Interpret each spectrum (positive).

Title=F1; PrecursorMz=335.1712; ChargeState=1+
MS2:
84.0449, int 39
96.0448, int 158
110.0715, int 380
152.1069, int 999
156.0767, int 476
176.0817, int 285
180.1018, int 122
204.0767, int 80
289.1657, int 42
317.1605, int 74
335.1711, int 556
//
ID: Composition C16H23N4O4+; not identified further. Estimated probability 0.99. tR 91 s.
Peak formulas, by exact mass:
m/z 96.0448 C5H6NO+
m/z 110.0715 C5H8N3+
m/z 152.1069 C9H14NO+
m/z 156.0767 C6H10N3O2+
m/z 176.0817 C9H10N3O+
m/z 180.1018 C10H14NO2+
m/z 204.0767 C10H10N3O2+
m/z 289.1657 C15H21N4O2+ (loss of CH2O2)
m/z 317.1605 C16H21N4O3+ (loss of H2O)
m/z 335.1711 C16H23N4O4+ (precursor)

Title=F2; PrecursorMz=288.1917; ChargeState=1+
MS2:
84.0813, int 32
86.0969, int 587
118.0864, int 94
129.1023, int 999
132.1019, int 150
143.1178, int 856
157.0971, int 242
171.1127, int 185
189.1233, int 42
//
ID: C13H26N3O4+; most likely C13H25N3O4 as [M+H]+. No structure assigned. Estimated probability 0.97. tR 92 s.
Peak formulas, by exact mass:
m/z 86.0969 C5H12N+
m/z 118.0864 C5H12NO2+
m/z 129.1023 C6H13N2O+
m/z 132.1019 C6H14NO2+
m/z 143.1178 C7H15N2O+
m/z 157.0971 C7H13N2O2+
m/z 171.1127 C8H15N2O2+
m/z 189.1233 C8H17N2O3+ (loss of C5H9NO)
Possible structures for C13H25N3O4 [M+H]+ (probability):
Gly-Val-Leu, CC(C)CC(NC(=O)C(NC(=O)CN)C(C)C)C(=O)O 10%
Gly-Leu-Val, CC(C)CC(NC(=O)CN)C(=O)NC(C(=O)O)C(C)C 8%
Leu-Gly-Val, CC(C)CC(N)C(=O)NCC(=O)NC(C(=O)O)C(C)C 7%
Gly-Ile-Val, CCC(C)C(NC(=O)CN)C(=O)NC(C(=O)O)C(C)C 6%
Gly-Val-Ile, CCC(C)C(NC(=O)C(NC(=O)CN)C(C)C)C(=O)O 5%
other 64%

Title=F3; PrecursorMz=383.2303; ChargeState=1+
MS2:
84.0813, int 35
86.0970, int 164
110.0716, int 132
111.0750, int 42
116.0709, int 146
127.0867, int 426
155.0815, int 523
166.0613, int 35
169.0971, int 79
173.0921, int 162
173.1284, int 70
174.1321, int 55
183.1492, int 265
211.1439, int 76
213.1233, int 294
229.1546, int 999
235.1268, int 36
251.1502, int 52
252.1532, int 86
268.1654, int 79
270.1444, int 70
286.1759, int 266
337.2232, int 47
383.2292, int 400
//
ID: C18H31N4O5+; most likely C18H30N4O5 as [M+H]+. No structure assigned. Class: Polypeptides. Estimated probability 0.95. tR 93 s.
Peak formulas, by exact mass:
m/z 86.0970 C5H12N+
m/z 110.0716 C5H8N3+
m/z 116.0709 C5H10NO2+
m/z 127.0867 C6H11N2O+
m/z 155.0815 C7H11N2O2+
m/z 169.0971 C8H13N2O2+
m/z 173.0921 C7H13N2O3+
m/z 173.1284 C8H17N2O2+
m/z 183.1492 C10H19N2O+
m/z 211.1439 C11H19N2O2+
m/z 213.1233 C10H17N2O3+
m/z 229.1546 C11H21N2O3+
m/z 251.1502 C12H19N4O2+
m/z 268.1654 C13H22N3O3+
m/z 270.1444 C12H20N3O4+
m/z 286.1759 C13H24N3O4+ (loss of C5H7NO)
m/z 337.2232 C17H29N4O3+ (loss of CH2O2)
m/z 383.2292 C18H31N4O5+ (precursor)
Possible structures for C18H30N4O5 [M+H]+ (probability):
CCC(C)C(NC(=O)C1CCCN1C(=O)CNC(=O)C1CCCN1)C(=O)O (in silico) 9%
CC(C)CC(NC(=O)C1CCCN1C(=O)CNC(=O)C1CCCN1)C(=O)O (in silico) 5%
other 86%

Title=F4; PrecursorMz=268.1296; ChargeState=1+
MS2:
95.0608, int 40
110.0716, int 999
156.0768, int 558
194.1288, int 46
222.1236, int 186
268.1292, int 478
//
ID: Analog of C4:0 N-Acyl Histidine (CCCC(=O)NC(Cc1c[nH]cn1)C(=O)O); mass difference +42.0106, +C2H2O. Likely C12H17N3O4, observed as [M+H]+. tR 94 s.
Peak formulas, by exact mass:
m/z 95.0608 C5H7N2+
m/z 110.0716 C5H8N3+
m/z 156.0768 C6H10N3O2+
m/z 222.1236 C11H16N3O2+ (loss of CH2O2)
m/z 268.1292 C12H18N3O4+ (precursor)

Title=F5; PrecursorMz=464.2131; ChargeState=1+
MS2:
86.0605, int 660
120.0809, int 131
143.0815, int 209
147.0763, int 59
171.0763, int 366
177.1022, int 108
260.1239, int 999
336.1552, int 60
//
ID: C21H30N5O7+; most likely C21H29N5O7 as [M+H]+. No structure assigned. Class: Carboxylic acids and derivatives. Estimated probability 0.99. tR 95 s.
Peak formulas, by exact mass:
m/z 86.0605 C4H8NO+
m/z 120.0809 C8H10N+
m/z 143.0815 C6H11N2O2+
m/z 147.0763 C5H11N2O3+
m/z 171.0763 C7H11N2O3+
m/z 177.1022 C10H13N2O+
m/z 260.1239 C10H18N3O5+
m/z 336.1552 C16H22N3O5+
Possible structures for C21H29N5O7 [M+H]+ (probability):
CC(NC(=O)CNC(=O)C1CC(O)CN1C(=O)C(Cc1ccccc1)NC(=O)CN)C(=O)O (in silico) 22%
other 78%

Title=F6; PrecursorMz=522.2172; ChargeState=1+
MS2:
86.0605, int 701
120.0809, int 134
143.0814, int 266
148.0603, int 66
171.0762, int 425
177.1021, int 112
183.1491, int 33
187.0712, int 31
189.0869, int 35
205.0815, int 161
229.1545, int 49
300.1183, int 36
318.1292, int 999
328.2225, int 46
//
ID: C23H32N5O9+; most likely C23H31N5O9 as [M+H]+. No structure assigned. Estimated probability 0.99. tR 95 s.
Peak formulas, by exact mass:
m/z 86.0605 C4H8NO+
m/z 120.0809 C8H10N+
m/z 143.0814 C6H11N2O2+
m/z 148.0603 C5H10NO4+
m/z 171.0762 C7H11N2O3+
m/z 177.1021 C10H13N2O+
m/z 205.0815 C7H13N2O5+
m/z 229.1545 C11H21N2O3+
m/z 318.1292 C12H20N3O7+
Possible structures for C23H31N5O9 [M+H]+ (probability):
NCC(=O)NC(Cc1ccccc1)C(=O)N1CC(O)CC1C(=O)NCC(=O)NC(CCC(=O)O)C(=O)O (in silico) 20%
other 80%

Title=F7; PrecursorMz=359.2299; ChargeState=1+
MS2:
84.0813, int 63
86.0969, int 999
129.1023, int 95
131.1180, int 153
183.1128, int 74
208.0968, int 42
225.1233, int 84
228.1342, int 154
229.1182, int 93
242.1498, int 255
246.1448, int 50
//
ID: C16H31N4O5+; most likely C16H30N4O5 as [M+H]+. No structure assigned. Class: Carboxylic acids and derivatives. Estimated probability 0.99. tR 95 s.
Peak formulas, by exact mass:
m/z 84.0813 C5H10N+
m/z 86.0969 C5H12N+
m/z 129.1023 C6H13N2O+
m/z 131.1180 C6H15N2O+
m/z 183.1128 C9H15N2O2+
m/z 225.1233 C11H17N2O3+
m/z 228.1342 C10H18N3O3+
m/z 229.1182 C10H17N2O4+
m/z 242.1498 C11H20N3O3+
m/z 246.1448 C10H20N3O4+
Possible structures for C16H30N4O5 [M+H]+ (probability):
Ile-Gln-Val, CCC(C)C(N)C(=O)NC(CCC(N)=O)C(=O)NC(C(=O)O)C(C)C 19%
Leu-Gln-Val, CC(C)CC(N)C(=O)NC(CCC(N)=O)C(=O)NC(C(=O)O)C(C)C 11%
other 70%

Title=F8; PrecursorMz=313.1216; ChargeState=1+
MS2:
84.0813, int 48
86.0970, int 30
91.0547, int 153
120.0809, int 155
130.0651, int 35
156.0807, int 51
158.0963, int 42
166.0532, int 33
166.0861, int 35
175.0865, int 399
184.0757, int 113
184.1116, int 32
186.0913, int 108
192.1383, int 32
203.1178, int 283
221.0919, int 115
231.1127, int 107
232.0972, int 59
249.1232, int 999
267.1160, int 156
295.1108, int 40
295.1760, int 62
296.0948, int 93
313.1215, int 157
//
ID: C14H21N2O4S+; most likely C14H20N2O4S as [M+H]+. No structure assigned. Class: Carboxylic acids and derivatives. Estimated probability 0.97. tR 96 s.
Peak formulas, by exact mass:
m/z 84.0813 C5H10N+
m/z 91.0547 C7H7+
m/z 120.0809 C8H10N+
m/z 156.0807 C11H10N+
m/z 158.0963 C11H12N+
m/z 175.0865 C10H11N2O+
m/z 184.0757 C12H10NO+
m/z 186.0913 C12H12NO+
m/z 203.1178 C12H15N2O+
m/z 221.0919 C11H13N2O3+ (loss of C3H8OS)
m/z 231.1127 C13H15N2O2+ (loss of CH6O2S)
m/z 232.0972 C13H14NO3+ (loss of CH7NOS)
m/z 249.1232 C13H17N2O3+ (loss of CH4OS)
m/z 267.1160 C13H19N2O2S+ (loss of CH2O2)
m/z 295.1108 C14H19N2O3S+ (loss of H2O)
m/z 296.0948 C14H18NO4S+ (loss of NH3)
m/z 313.1215 C14H21N2O4S+ (precursor)
Possible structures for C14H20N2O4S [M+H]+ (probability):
CS(=O)CCC(N)C(=O)NC(Cc1ccccc1)C(=O)O (in silico) 22%
other 78%

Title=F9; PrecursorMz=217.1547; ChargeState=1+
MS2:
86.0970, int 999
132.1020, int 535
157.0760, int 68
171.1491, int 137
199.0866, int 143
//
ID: C10H21N2O3+; most likely C10H20N2O3 as [M+H]+. No structure assigned. Estimated probability 0.95. tR 97 s.
Peak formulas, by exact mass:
m/z 86.0970 C5H12N+
m/z 132.1020 C6H14NO2+ (loss of C4H7NO)
m/z 171.1491 C9H19N2O+ (loss of CH2O2)
Possible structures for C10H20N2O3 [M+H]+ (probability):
4-methyl-2-(propan-2-ylcarbamoylamino)pentanoic acid, CC(C)CC(NC(=O)NC(C)C)C(=O)O 22%
3-methyl-2-(propan-2-ylcarbamoylamino)pentanoic acid, CCC(C)C(NC(=O)NC(C)C)C(=O)O 12%
4-methyl-2-[3-(methylamino)propanoylamino]pentanoic acid, CNCCC(=O)NC(CC(C)C)C(=O)O (in silico) 4%
4-methyl-2-(propylcarbamoylamino)pentanoic acid, CCCNC(=O)NC(CC(C)C)C(=O)O (in silico) 3%
other 59%

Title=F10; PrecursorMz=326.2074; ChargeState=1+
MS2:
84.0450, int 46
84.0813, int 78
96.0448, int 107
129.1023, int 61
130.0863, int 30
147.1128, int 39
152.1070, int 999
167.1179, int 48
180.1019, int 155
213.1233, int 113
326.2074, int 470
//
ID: Composition C16H28N3O4+; not identified further. Estimated probability 0.96. tR 102 s.
Peak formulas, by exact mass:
m/z 84.0450 C4H6NO+
m/z 84.0813 C5H10N+
m/z 96.0448 C5H6NO+
m/z 129.1023 C6H13N2O+
m/z 152.1070 C9H14NO+
m/z 167.1179 C9H15N2O+
m/z 180.1019 C10H14NO2+
m/z 213.1233 C10H17N2O3+
m/z 326.2074 C16H28N3O4+ (precursor)
Possible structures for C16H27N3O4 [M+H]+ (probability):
Leu-Pro-Pro, CC(C)CC(N)C(=O)N1CCCC1C(=O)N1CCCC1C(=O)O 15%
Ile-Pro-Pro, CCC(C)C(N)C(=O)N1CCCC1C(=O)N1CCCC1C(=O)O 6%
Pro-Ile-Pro, CCC(C)C(NC(=O)C1CCCN1)C(=O)N1CCCC1C(=O)O 4%
other 75%

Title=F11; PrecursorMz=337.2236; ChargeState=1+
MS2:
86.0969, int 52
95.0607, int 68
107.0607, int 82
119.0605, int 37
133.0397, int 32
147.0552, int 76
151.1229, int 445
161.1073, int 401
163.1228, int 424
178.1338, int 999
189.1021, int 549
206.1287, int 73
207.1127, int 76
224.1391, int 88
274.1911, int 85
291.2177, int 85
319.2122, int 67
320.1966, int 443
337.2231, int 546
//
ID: C17H29N4O3+; most likely C17H28N4O3 as [M+H]+. No structure assigned. Estimated probability 0.99. tR 106 s.
Peak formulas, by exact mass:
m/z 86.0969 C5H12N+
m/z 95.0607 C5H7N2+
m/z 107.0607 C6H7N2+
m/z 147.0552 C8H7N2O+
m/z 151.1229 C9H15N2+
m/z 161.1073 C10H13N2+
m/z 163.1228 C10H15N2+
m/z 178.1338 C10H16N3+
m/z 189.1021 C11H13N2O+
m/z 206.1287 C11H16N3O+
m/z 207.1127 C11H15N2O2+
m/z 224.1391 C11H18N3O2+
m/z 274.1911 C16H24N3O+ (loss of CH5NO2)
m/z 291.2177 C16H27N4O+ (loss of CH2O2)
m/z 319.2122 C17H27N4O2+ (loss of H2O)
m/z 320.1966 C17H26N3O3+ (loss of NH3)
m/z 337.2231 C17H29N4O3+ (precursor)

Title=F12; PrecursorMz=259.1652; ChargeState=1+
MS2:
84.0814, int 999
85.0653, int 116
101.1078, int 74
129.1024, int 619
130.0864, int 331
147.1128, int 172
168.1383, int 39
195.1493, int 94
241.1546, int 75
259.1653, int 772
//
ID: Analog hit: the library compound | CCCC=CC(=O)NC(CCCCN)C(=O)O | [M+H]+ | delta +15.9949 | +O. Formula C12H22N2O4, [M+H]+. Suggests an extra oxygen (hydroxylated or oxidized form). The formula is firmer than the structure. tR 111 s.
Peak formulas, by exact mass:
m/z 84.0814 C5H10N+
m/z 85.0653 C5H9O+
m/z 101.1078 C5H13N2+
m/z 129.1024 C6H13N2O+
m/z 130.0864 C6H12NO2+
m/z 147.1128 C6H15N2O2+
m/z 241.1546 C12H21N2O3+ (loss of H2O)
m/z 259.1653 C12H23N2O4+ (precursor)

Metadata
Mass spectrometer: Q Exactive
Sample: extract: PPL SPE, not acidified; run type: medium control; medium: iron-free medium
Dataset: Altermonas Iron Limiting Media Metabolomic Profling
